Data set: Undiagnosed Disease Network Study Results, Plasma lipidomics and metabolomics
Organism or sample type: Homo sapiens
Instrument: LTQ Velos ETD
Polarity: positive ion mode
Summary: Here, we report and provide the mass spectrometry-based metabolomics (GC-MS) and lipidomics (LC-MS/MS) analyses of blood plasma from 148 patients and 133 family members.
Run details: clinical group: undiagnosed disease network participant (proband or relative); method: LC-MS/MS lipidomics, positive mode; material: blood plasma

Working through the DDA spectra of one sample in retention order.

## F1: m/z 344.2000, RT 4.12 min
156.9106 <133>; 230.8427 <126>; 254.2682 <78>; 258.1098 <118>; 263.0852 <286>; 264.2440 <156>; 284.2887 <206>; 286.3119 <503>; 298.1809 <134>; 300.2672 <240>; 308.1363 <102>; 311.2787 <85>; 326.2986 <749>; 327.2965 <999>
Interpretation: Not annotated.

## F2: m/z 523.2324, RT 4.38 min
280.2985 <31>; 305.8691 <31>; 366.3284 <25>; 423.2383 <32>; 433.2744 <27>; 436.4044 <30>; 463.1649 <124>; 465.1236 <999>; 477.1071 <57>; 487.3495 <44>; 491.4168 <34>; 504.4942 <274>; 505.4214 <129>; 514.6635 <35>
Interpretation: No annotation.

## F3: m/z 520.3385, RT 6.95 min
104.1068 <441> [C5H14NO+]; 184.0733 <999> [C5H15NO4P+]; 258.1102 <26>; 337.2740 <28>; 502.3291 <108> [C26H49NO6P+]; 520.3397 <217> [C26H51NO7P+ (precursor)]
Interpretation: LPC 18:2, C26H50NO7P, [M+H]+; lysophosphatidylcholine by its class-specific fragments. The chain is known only by its carbons and double bonds.

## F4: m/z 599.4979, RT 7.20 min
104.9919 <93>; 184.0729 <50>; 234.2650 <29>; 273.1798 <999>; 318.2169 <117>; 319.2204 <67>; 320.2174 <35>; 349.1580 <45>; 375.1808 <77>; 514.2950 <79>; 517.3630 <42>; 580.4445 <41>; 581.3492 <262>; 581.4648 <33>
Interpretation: Unknown.

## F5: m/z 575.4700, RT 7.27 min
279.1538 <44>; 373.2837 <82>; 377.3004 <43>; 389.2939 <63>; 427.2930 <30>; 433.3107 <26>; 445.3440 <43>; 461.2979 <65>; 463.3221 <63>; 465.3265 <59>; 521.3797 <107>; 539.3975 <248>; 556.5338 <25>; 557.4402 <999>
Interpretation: Not annotated.

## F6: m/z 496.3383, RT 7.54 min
104.1068 <457> [C5H14NO+]; 184.0732 <999> [C5H15NO4P+]; 258.1100 <29>; 313.2737 <38>; 478.3290 <121> [C24H49NO6P+]; 496.3397 <281> [C24H51NO7P+ (precursor)]
Interpretation: Fragments are those of a lysophosphatidylcholine. Mass fits LPC 16:0, C24H50NO7P, as [M+H]+. Branching and the place of the chain on the backbone are not determined.

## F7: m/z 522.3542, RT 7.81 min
104.1067 <464> [C5H14NO+]; 184.0731 <999> [C5H15NO4P+]; 258.1098 <29>; 339.2892 <30>; 504.3444 <113> [C26H51NO6P+]; 522.3549 <245> [C26H53NO7P+ (precursor)]
Interpretation: [M+H]+ of LPC 18:1, C26H52NO7P (rule-based lipid annotation). Double-bond position and branching are not determined.

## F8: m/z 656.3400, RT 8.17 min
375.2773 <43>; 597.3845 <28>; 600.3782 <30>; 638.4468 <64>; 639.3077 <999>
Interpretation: Unassigned.

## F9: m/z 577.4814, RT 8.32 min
95.0852 <66> [C7H11+]; 97.1009 <52> [C7H13+]; 109.1010 <54> [C8H13+]; 121.1011 <81> [C9H13+]; 139.1118 <149> [C9H15O+]; 185.1173 <72> [C10H17O3+]; 279.2319 <195> [C18H31O2+]; 375.3617 <56> [C26H47O+]; 391.3570 <58> [C26H47O2+]; 433.3679 <77> [C28H49O3+]; 523.4510 <115> [C36H59O2+]; 541.4619 <429> [C36H61O3+]; 559.4721 <598> [C36H63O4+]; 577.4833 <999> [C36H65O5+ (precursor)]
Interpretation: Composition C36H65O5+; not identified further.

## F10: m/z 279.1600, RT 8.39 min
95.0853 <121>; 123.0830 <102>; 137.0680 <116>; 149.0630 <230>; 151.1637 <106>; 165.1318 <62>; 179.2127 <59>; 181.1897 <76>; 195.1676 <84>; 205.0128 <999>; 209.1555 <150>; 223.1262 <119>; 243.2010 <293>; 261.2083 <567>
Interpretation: Not annotated.

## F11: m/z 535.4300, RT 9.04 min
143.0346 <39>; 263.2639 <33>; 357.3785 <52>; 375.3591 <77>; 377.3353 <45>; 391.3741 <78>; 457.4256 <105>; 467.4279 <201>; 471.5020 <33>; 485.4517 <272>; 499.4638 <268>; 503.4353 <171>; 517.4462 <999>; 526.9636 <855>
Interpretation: Not annotated.

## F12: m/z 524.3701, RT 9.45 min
104.1068 <446> [C5H14NO+]; 184.0732 <999> [C5H15NO4P+]; 258.1099 <24>; 341.3048 <32>; 506.3604 <105> [C26H53NO6P+]; 524.3708 <241> [C26H55NO7P+ (precursor)]
Interpretation: LPC 18:0, C26H54NO7P, [M+H]+; lysophosphatidylcholine by its class-specific fragments. Branching and the place of the chain on the backbone are not determined.
